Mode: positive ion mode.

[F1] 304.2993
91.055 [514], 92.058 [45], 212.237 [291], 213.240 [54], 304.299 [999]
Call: Benzododecinium, CCCCCCCCCCCC[N+](C)(C)Cc1ccccc1 or a close isomer (C21H38N, [M]+). Likely class: Benzene and substituted derivatives. It comes off at 5.3 min.
Fragment ions: 91.055 C7H7+; 212.237 C14H30N+ loss of C7H8; 304.299 C21H38N+ precursor
Ranked candidates for C21H38N [M]+: Benzododecinium, CCCCCCCCCCCC[N+](C)(C)Cc1ccccc1, p=0.96; something else, p=0.04

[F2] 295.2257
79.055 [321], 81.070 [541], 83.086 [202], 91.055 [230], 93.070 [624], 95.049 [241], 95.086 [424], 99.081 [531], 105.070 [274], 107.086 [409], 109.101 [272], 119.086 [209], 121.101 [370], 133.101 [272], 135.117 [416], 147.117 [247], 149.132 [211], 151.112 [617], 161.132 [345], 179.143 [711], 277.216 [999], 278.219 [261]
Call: Ion formula C18H31O3+; adduct and structure open. It comes off at 5.3 min.
Fragment ions: 79.055 C6H7+; 81.070 C6H9+; 83.086 C6H11+; 91.055 C7H7+; 93.070 C7H9+; 95.049 C6H7O+; 95.086 C7H11+; 99.081 C6H11O+; 105.070 C8H9+; 107.086 C8H11+; 109.101 C8H13+; 119.086 C9H11+; 121.101 C9H13+; 133.101 C10H13+; 135.117 C10H15+; 147.117 C11H15+; 149.132 C11H17+; 151.112 C10H15O+; 161.132 C12H17+; 179.143 C12H19O+; 277.216 C18H29O2+ loss of H2O

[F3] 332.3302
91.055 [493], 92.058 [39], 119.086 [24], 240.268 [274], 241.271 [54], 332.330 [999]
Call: Benzyl-dimethyl-tetradecylammonium, CCCCCCCCCCCCCC[N+](C)(C)Cc1ccccc1 or a close isomer (C23H42N, [M]+). Likely class: Benzene and substituted derivatives. It comes off at 5.3 min.
Fragment ions: 91.055 C7H7+; 119.086 C9H11+; 240.268 C16H34N+ loss of C7H8; 332.330 C23H42N+ precursor
Ranked candidates for C23H42N [M]+: Benzyl-dimethyl-tetradecylammonium, CCCCCCCCCCCCCC[N+](C)(C)Cc1ccccc1, p=0.48; something else, p=0.52

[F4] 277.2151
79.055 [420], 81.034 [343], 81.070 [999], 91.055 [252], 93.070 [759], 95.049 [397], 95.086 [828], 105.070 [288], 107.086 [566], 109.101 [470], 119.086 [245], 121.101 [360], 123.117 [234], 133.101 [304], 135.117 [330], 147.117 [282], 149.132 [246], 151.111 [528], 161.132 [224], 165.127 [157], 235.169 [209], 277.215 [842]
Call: Ion formula C18H29O2+; adduct and structure open. It comes off at 5.3 min.
Fragment ions: 79.055 C6H7+; 81.034 C5H5O+; 81.070 C6H9+; 91.055 C7H7+; 93.070 C7H9+; 95.049 C6H7O+; 95.086 C7H11+; 105.070 C8H9+; 107.086 C8H11+; 109.101 C8H13+; 119.086 C9H11+; 121.101 C9H13+; 123.117 C9H15+; 133.101 C10H13+; 135.117 C10H15+; 147.117 C11H15+; 149.132 C11H17+; 151.111 C10H15O+; 161.132 C12H17+; 165.127 C11H17O+; 235.169 C15H23O2+ loss of C3H6; 277.215 C18H29O2+ precursor

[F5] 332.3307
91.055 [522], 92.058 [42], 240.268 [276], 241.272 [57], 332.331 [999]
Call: Benzyl-dimethyl-tetradecylammonium, CCCCCCCCCCCCCC[N+](C)(C)Cc1ccccc1 or a close isomer (C23H42N, [M]+). Likely class: Benzene and substituted derivatives. It comes off at 5.4 min.
Fragment ions: 91.055 C7H7+; 240.268 C16H34N+ loss of C7H8; 332.331 C23H42N+ precursor
Ranked candidates for C23H42N [M]+: Benzyl-dimethyl-tetradecylammonium, CCCCCCCCCCCCCC[N+](C)(C)Cc1ccccc1, p=0.48; something else, p=0.52

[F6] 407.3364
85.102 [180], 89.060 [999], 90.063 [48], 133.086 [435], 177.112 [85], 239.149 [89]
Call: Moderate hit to Laureth-5, C(CCCC)CCCCCCCOCCOCCOCCOCCOCCO; C22H46O6 as [M+H]+. The formula is firmer than the structure. The spectrum does not place double bonds or branches. Compound class: Organic oxygen compounds / Organooxygen compounds. It comes off at 5.5 min.
Fragment ions: 85.102 C6H13+; 239.149 C10H23O6+

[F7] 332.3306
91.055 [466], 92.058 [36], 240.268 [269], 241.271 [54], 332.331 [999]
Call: Benzyl-dimethyl-tetradecylammonium, CCCCCCCCCCCCCC[N+](C)(C)Cc1ccccc1 or a close isomer (C23H42N, [M]+). Likely class: Benzene and substituted derivatives. It comes off at 5.5 min.
Fragment ions: 91.055 C7H7+; 240.268 C16H34N+ loss of C7H8; 332.331 C23H42N+ precursor
Ranked candidates for C23H42N [M]+: Benzyl-dimethyl-tetradecylammonium, CCCCCCCCCCCCCC[N+](C)(C)Cc1ccccc1, p=0.48; something else, p=0.52

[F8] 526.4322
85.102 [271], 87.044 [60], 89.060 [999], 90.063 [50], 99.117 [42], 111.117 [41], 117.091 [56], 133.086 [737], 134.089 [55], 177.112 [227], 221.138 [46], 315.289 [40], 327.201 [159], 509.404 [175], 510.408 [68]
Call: Ion C27H60NO8+, likely [M+NH4]+ of C27H56O8; structure open. Likely class: Organooxygen compounds. It comes off at 5.5 min.
Fragment ions: 85.102 C6H13+; 87.044 C4H7O2+; 99.117 C7H15+; 111.117 C8H15+; 117.091 C6H13O2+; 327.201 C14H31O8+; 509.404 C27H57O8+ loss of NH3
Ranked candidates for C27H56O8 [M+NH4]+: CCCCCCCCCCCCCOCCOCCOCCOCCOCCOCCOCCO, p=0.19; CCCCCCCCCCCC(C)OCCOCCOCCOCCOCCOCCOCCO (in silico), p=0.10; something else, p=0.71

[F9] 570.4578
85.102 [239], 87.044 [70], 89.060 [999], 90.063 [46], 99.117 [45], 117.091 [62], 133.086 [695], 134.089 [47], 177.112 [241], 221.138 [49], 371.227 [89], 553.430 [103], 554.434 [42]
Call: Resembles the [M+NH4]+ spectrum of Polidocanol (CCCCCCCCCCCCOCCOCCOCCOCCOCCOCCOCCOCCOCCO, m/z 600.4681); the precursor differs by -CH2O. Ion C29H64NO9+, neutral C29H60O9. The scaffold is a hypothesis. It comes off at 5.5 min.
Fragment ions: 85.102 C6H13+; 87.044 C4H7O2+; 89.060 C4H9O2+; 99.117 C7H15+; 117.091 C6H13O2+; 133.086 C6H13O3+; 177.112 C8H17O4+; 221.138 C10H21O5+; 371.227 C16H35O9+; 553.430 C29H61O9+ loss of NH3

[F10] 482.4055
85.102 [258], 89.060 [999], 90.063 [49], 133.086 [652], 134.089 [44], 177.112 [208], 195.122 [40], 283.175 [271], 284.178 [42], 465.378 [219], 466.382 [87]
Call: Ion C25H56NO7+, likely [M+NH4]+ of C25H52O7; structure open. Likely class: Organooxygen compounds. It comes off at 5.6 min.
Fragment ions: 85.102 C6H13+; 195.122 C8H19O5+; 283.175 C12H27O7+; 465.378 C25H53O7+ loss of NH3
Ranked candidates for C25H52O7 [M+NH4]+: CCCCCCCCCCCCCOCCOCCOCCOCCOCCOCCO, p=0.30; CC(C)CCCCCCCCCCOCCOCCOCCOCCOCCOCCO, p=0.09; something else, p=0.61

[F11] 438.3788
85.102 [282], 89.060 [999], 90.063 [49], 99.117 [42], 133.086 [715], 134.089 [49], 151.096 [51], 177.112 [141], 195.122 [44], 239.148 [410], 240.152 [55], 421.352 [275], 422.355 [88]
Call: Ion C23H52NO6+, likely [M+NH4]+ of C23H48O6; structure open. Likely class: Organooxygen compounds. It comes off at 5.6 min.
Fragment ions: 85.102 C6H13+; 99.117 C7H15+; 151.096 C6H15O4+; 195.122 C8H19O5+; 239.148 C10H23O6+; 421.352 C23H49O6+ loss of NH3
Ranked candidates for C23H48O6 [M+NH4]+: 2-[2-[2-[2-(2-tridecoxyethoxy)ethoxy]ethoxy]ethoxy]ethanol, CCCCCCCCCCCCCOCCOCCOCCOCCOCCO, p=0.30; something else, p=0.70

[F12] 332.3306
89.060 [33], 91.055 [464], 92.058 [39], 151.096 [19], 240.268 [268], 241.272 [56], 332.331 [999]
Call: Benzyl-dimethyl-tetradecylammonium, CCCCCCCCCCCCCC[N+](C)(C)Cc1ccccc1 or a close isomer (C23H42N, [M]+). Likely class: Benzene and substituted derivatives. It comes off at 5.6 min.
Fragment ions: 91.055 C7H7+; 240.268 C16H34N+ loss of C7H8; 332.331 C23H42N+ precursor
Ranked candidates for C23H42N [M]+: Benzyl-dimethyl-tetradecylammonium, CCCCCCCCCCCCCC[N+](C)(C)Cc1ccccc1, p=0.94; something else, p=0.06

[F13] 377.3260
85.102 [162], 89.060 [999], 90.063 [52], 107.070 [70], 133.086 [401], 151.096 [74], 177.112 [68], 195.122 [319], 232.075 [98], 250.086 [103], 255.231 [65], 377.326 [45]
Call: Ion C21H45O5+, likely [M+H]+ of C21H44O5; structure open. Likely class: Organooxygen compounds. It comes off at 5.7 min.
Fragment ions: 85.102 C6H13+; 107.070 C4H11O3+; 151.096 C6H15O4+; 195.122 C8H19O5+; 377.326 C21H45O5+ precursor
Ranked candidates for C21H44O5 [M+H]+: 2-[2-[2-(2-tridecoxyethoxy)ethoxy]ethoxy]ethanol, CCCCCCCCCCCCCOCCOCCOCCOCCO, p=0.43; 2-[2-[2-[2-(11-methyldodecoxy)ethoxy]ethoxy]ethoxy]ethanol, CC(C)CCCCCCCCCCOCCOCCOCCOCCO, p=0.05; something else, p=0.52

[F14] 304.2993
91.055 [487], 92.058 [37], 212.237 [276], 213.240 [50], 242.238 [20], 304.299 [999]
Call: Benzododecinium, CCCCCCCCCCCC[N+](C)(C)Cc1ccccc1 or a close isomer (C21H38N, [M]+). Likely class: Benzene and substituted derivatives. It comes off at 5.7 min.
Fragment ions: 91.055 C7H7+; 212.237 C14H30N+ loss of C7H8; 304.299 C21H38N+ precursor
Ranked candidates for C21H38N [M]+: Benzododecinium, CCCCCCCCCCCC[N+](C)(C)Cc1ccccc1, p=0.95; something else, p=0.05

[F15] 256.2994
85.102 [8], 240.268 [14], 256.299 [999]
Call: Ion formula C17H38N+; adduct and structure open. It comes off at 5.8 min.
Fragment ions: 85.102 C6H13+; 240.268 C16H34N+ loss of CH4; 256.299 C17H38N+ precursor

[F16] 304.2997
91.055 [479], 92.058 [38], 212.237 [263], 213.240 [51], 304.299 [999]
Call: Benzododecinium, CCCCCCCCCCCC[N+](C)(C)Cc1ccccc1 or a close isomer (C21H38N, [M]+). Likely class: Benzene and substituted derivatives. It comes off at 5.8 min.
Fragment ions: 91.055 C7H7+; 212.237 C14H30N+ loss of C7H8; 304.299 C21H38N+ precursor
Ranked candidates for C21H38N [M]+: Benzododecinium, CCCCCCCCCCCC[N+](C)(C)Cc1ccccc1, p=0.95; something else, p=0.05

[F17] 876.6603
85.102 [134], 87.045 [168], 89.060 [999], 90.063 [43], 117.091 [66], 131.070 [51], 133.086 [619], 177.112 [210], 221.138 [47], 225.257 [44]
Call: Ion C44H94NO15+, likely [M+NH4]+ of C44H90O15; structure open. Likely class: Organooxygen compounds. It comes off at 5.9 min.
Fragment ions: 85.102 C6H13+; 87.045 C4H7O2+; 89.060 C4H9O2+; 117.091 C6H13O2+; 131.070 C6H11O3+; 133.086 C6H13O3+; 177.112 C8H17O4+; 221.138 C10H21O5+; 225.257 C16H33+
Ranked candidates for C44H90O15 [M+NH4]+: CCCCCCCCCCCCCCCCOCCOCCOCCOCCOCCOCCOCCOCCOCCOCCOCCOCCOCCOCCO, p=0.43; something else, p=0.57

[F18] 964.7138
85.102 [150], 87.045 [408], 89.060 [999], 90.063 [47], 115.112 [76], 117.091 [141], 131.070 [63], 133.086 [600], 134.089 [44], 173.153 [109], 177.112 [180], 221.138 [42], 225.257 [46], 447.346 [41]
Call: Ion C48H102NO17+, likely [M+NH4]+ of C48H98O17; structure open. It comes off at 6.0 min.
Fragment ions: 85.102 C6H13+; 87.045 C4H7O2+; 89.060 C4H9O2+; 115.112 C7H15O+; 117.091 C6H13O2+; 131.070 C6H11O3+; 133.086 C6H13O3+; 173.153 C10H21O2+; 177.112 C8H17O4+; 221.138 C10H21O5+; 225.257 C16H33+; 447.346 C28H47O4+
Ranked candidates for C48H98O17 [M+NH4]+: CCCCCCCCCCCCCCCCOCCOCCOCCOCCOCCOCCOCCOCCOCCOCCOCCOCCOCCOCCOCCOCCO, p=0.30; something else, p=0.70

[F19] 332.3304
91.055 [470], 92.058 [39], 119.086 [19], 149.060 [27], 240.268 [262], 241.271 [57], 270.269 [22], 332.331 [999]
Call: Ion formula C23H42N+; adduct and structure open. Likely class: Benzene and substituted derivatives. It comes off at 6.0 min.
Fragment ions: 91.055 C7H7+; 119.086 C9H11+; 240.268 C16H34N+ loss of C7H8; 332.331 C23H42N+ precursor

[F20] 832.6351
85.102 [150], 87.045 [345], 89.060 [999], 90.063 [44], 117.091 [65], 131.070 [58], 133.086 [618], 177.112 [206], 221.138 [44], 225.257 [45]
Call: Ion C42H90NO14+, likely [M+NH4]+ of C42H86O14; structure open. Likely class: Organooxygen compounds. It comes off at 6.0 min.
Fragment ions: 85.102 C6H13+; 87.045 C4H7O2+; 89.060 C4H9O2+; 117.091 C6H13O2+; 131.070 C6H11O3+; 133.086 C6H13O3+; 177.112 C8H17O4+; 221.138 C10H21O5+; 225.257 C16H33+
Ranked candidates for C42H86O14 [M+NH4]+: CCCCCCCCCCCCCCCCOCCOCCOCCOCCOCCOCCOCCOCCOCCOCCOCCOCCOCCO, p=0.30; something else, p=0.70

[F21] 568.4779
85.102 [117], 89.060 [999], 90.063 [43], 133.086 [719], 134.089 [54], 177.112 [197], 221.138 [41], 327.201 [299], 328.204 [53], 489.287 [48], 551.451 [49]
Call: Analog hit: Polidocanol | CCCCCCCCCCCCOCCOCCOCCOCCOCCOCCOCCOCCOCCO | [M+NH4]+ | delta -31.9898 | -O2. Ion C30H66NO8+, neutral C30H62O8. The formula is firmer than the structure. It comes off at 6.0 min.
Fragment ions: 85.102 C6H13+; 327.201 C14H31O8+; 551.451 C30H63O8+ loss of NH3

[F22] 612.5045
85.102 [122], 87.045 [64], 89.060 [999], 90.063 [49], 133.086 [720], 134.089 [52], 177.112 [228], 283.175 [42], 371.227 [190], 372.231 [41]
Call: Ion C32H70NO9+, likely [M+NH4]+ of C32H66O9; structure open. It comes off at 6.1 min.
Fragment ions: 85.102 C6H13+; 87.045 C4H7O2+; 283.175 C12H27O7+; 371.227 C16H35O9+
Ranked candidates for C32H66O9 [M+NH4]+: CCCCCCCCCCCCCCCCOCCOCCOCCOCCOCCOCCOCCOCCO, p=0.49; CCCCCCCCCCCCCCC(C)OCCOCCOCCOCCOCCOCCOCCOCCO (in silico), p=0.03; something else, p=0.48

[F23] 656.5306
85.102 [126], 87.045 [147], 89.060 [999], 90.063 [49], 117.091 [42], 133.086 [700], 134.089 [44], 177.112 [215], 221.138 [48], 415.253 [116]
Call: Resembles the [M+NH4]+ spectrum of Polidocanol (CCCCCCCCCCCCOCCOCCOCCOCCOCCOCCOCCOCCOCCO, m/z 600.4681); the precursor differs by +C4H8. So [M+NH4]+ of C34H70O10. The formula is firmer than the structure. It comes off at 6.1 min.
Fragment ions: 85.102 C6H13+; 87.045 C4H7O2+; 117.091 C6H13O2+; 415.253 C18H39O10+

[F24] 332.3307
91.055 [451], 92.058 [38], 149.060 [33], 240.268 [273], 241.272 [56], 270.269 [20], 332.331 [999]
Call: Ion formula C23H42N+; adduct and structure open. Likely class: Benzene and substituted derivatives. It comes off at 6.1 min.
Fragment ions: 91.055 C7H7+; 240.268 C16H34N+ loss of C7H8; 332.331 C23H42N+ precursor

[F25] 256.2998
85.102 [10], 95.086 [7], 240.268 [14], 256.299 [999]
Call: Ion formula C17H38N+; adduct and structure open. It comes off at 6.1 min.
Fragment ions: 85.102 C6H13+; 240.268 C16H34N+ loss of CH4; 256.299 C17H38N+ precursor

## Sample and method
Source given for the study: environmental samples
MS platform: Q Exactive
Run details: setting: roommates apartment; extract: 50% ethanol swab; material: surface swab
Title: MS Human Habitat Group 4
